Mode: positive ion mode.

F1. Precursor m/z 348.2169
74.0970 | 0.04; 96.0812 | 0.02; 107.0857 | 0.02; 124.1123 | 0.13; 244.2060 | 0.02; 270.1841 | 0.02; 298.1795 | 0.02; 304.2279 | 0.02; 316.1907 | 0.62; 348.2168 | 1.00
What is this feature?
Ion C20H30NO4+, likely [M+H]+ of C20H29NO4; structure open. Confidence 0.87. Retention time: 3.8 min.
Peak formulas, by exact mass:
- 348.2168: C20H30NO4+ (precursor)
- 316.1907: C19H26NO3+ (loss of CH4O)
- 124.1123: C8H14N+
- 74.0970: C4H12N+

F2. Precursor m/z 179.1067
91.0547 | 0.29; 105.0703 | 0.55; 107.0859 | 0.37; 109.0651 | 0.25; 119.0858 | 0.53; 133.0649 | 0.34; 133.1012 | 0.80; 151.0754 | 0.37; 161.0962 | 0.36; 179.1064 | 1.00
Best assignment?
The ion is C11H15O2+. Confidence 1.00. Retention time: 3.8 min.
Peak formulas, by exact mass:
- 179.1064: C11H15O2+ (precursor)
- 161.0962: C11H13O+ (loss of H2O)
- 151.0754: C9H11O2+ (loss of C2H4)
- 133.1012: C10H13+ (loss of CH2O2)
- 133.0649: C9H9O+ (loss of C2H6O)
- 119.0858: C9H11+ (loss of C2H4O2)
- 109.0651: C7H9O+ (loss of C4H6O)
- 107.0859: C8H11+ (loss of C3H4O2)
- 105.0703: C8H9+ (loss of C3H6O2)
- 91.0547: C7H7+ (loss of C4H8O2)

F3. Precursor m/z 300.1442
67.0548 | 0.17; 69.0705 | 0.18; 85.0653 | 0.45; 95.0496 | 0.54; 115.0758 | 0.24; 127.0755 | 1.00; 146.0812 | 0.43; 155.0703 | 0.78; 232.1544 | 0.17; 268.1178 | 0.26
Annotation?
The ion is C14H22NO6+. Confidence 1.00. Retention time: 3.8 min.
Peak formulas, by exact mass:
- 268.1178: C13H18NO5+ (loss of CH4O)
- 155.0703: C8H11O3+
- 146.0812: C6H12NO3+
- 127.0755: C7H11O2+
- 115.0758: C6H11O2+
- 95.0496: C6H7O+
- 85.0653: C5H9O+
- 69.0705: C5H9+
- 67.0548: C5H7+

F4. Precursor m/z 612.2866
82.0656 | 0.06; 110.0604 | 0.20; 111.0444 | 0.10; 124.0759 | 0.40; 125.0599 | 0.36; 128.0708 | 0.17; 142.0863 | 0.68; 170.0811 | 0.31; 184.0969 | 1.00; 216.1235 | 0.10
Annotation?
Ion formula probably C26H46NO15+. Likely class: Organooxygen compounds. Confidence 0.78. Retention time: 3.8 min.
Peak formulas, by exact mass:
- 216.1235: C10H18NO4+
- 184.0969: C9H14NO3+
- 170.0811: C8H12NO3+
- 142.0863: C7H12NO2+
- 128.0708: C6H10NO2+
- 125.0599: C7H9O2+
- 124.0759: C7H10NO+
- 111.0444: C6H7O2+
- 110.0604: C6H8NO+
- 82.0656: C5H8N+

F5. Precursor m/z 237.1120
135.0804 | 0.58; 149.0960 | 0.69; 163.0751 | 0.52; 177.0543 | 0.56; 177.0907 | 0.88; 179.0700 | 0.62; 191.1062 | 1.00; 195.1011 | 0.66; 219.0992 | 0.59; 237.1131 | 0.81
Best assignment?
The ion is C13H17O4+. Confidence 1.00. Retention time: 3.8 min.
Peak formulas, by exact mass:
- 237.1131: C13H17O4+ (precursor)
- 195.1011: C11H15O3+ (loss of C2H2O)
- 191.1062: C12H15O2+ (loss of CH2O2)
- 179.0700: C10H11O3+ (loss of C3H6O)
- 177.0907: C11H13O2+ (loss of C2H4O2)
- 177.0543: C10H9O3+ (loss of C3H8O)
- 163.0751: C10H11O2+ (loss of C3H6O2)
- 149.0960: C10H13O+ (loss of C3H4O3)
- 135.0804: C9H11O+

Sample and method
Source given for the study: environmental samples
Mass spectrometer: Q Exactive HF
Preparation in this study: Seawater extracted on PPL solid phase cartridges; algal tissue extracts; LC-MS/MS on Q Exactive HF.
Extract: PPL solid phase extraction
Material: seawater dissolved organic matter
Setting: kelp forest site 1
Water position: Mid_water
Study: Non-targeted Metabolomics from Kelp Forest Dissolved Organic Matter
